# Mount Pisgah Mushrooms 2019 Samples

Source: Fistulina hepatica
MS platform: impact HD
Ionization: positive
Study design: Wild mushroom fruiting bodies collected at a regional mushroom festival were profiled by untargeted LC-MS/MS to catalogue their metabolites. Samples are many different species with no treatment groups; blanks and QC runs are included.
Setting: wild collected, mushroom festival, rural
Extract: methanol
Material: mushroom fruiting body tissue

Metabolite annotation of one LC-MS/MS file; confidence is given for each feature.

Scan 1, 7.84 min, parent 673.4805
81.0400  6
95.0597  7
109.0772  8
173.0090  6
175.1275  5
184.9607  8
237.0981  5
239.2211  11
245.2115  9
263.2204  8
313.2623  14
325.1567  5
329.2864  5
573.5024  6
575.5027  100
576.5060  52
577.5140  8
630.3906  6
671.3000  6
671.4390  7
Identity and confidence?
C37H70O8P+; most likely C37H69O8P as [M+H]+. No structure assigned. Likely class: Glycerophospholipids. (p = 0.93).
Assigned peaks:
- 245.2115 C14H29O3+
- 263.2204 C14H31O4+
- 325.1567 C17H26O4P+
- 573.5024 C34H70O4P+ (C3O4 lost)
- 575.5027 C37H67O4+ (H3PO4 lost)

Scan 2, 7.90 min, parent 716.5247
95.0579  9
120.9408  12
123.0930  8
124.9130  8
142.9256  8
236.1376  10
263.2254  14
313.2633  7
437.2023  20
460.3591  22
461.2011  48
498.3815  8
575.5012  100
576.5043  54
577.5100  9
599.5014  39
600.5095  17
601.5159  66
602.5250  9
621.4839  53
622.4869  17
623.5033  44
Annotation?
Lipid: PE 34:2 (C39H74NO8P, [M+H]+).
Assigned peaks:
- 263.2254 C17H29NO+•
- 575.5012 C37H67O4+ (C2H8NO4P lost)
- 600.5095 C35H71NO4P+ (C4H4O4 lost)
- 602.5250 C35H73NO4P+ (C4H2O4 lost)
- 621.4839 C34H70O7P+ (C5H5NO lost)

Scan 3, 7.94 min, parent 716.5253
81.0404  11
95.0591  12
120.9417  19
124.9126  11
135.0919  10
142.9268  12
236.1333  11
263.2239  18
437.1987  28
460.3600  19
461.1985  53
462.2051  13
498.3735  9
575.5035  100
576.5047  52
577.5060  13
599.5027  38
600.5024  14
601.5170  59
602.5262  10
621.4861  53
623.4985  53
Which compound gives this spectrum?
Lipid: PE 34:2 (C39H74NO8P, [M+H]+).
Assigned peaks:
- 263.2239 C17H29NO+•
- 575.5035 C37H67O4+ (C2H8NO4P lost)
- 602.5262 C35H73NO4P+ (C4H2O4 lost)
- 621.4861 C34H70O7P+ (C5H5NO lost)
- 623.4985 C34H72O7P+ (C5H3NO lost)

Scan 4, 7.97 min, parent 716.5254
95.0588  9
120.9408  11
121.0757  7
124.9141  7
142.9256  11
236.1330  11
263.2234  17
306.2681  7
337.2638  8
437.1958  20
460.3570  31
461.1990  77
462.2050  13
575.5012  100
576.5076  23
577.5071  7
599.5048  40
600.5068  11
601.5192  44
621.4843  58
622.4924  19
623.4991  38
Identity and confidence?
[M+H]+ of PE 34:2, C39H74NO8P (rule-based lipid annotation). Sum composition; the individual chains are not resolved.
Assigned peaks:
- 263.2234 C17H29NO+•
- 460.3570 C25H51NO4P+
- 575.5012 C37H67O4+ (C2H8NO4P lost)
- 621.4843 C34H70O7P+ (C5H5NO lost)
- 623.4991 C34H72O7P+ (C5H3NO lost)

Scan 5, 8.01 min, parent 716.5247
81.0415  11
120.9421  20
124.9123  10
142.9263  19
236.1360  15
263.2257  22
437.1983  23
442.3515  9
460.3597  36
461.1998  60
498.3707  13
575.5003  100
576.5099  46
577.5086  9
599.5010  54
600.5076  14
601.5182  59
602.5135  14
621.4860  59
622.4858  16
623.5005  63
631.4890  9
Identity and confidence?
PE 34:2, C39H74NO8P, [M+H]+; phosphatidylethanolamine by its class-specific fragments. Sum composition; the individual chains are not resolved.
Assigned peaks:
- 263.2257 C17H29NO+•
- 442.3515 C25H48NO5+
- 498.3707 C28H53NO4P+
- 575.5003 C37H67O4+ (C2H8NO4P lost)
- 576.5099 C33H71NO4P+ (C6H4O4 lost)
- 602.5135 C38H68NO4+ (CH7O4P lost)
- 621.4860 C34H70O7P+ (C5H5NO lost)
- 623.5005 C34H72O7P+ (C5H3NO lost)

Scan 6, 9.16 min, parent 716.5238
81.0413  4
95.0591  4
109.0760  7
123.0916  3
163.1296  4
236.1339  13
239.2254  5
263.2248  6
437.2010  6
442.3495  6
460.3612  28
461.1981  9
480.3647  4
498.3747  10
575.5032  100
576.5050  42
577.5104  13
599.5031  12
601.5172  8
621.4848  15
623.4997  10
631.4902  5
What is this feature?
Lipid: PE 34:2 (C39H74NO8P, [M+H]+). Only the total of carbons and double bonds is known.
Assigned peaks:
- 575.5032 C37H67O4+ (C2H8NO4P lost)
- 621.4848 C34H70O7P+ (C5H5NO lost)
- 623.4997 C34H72O7P+ (C5H3NO lost)
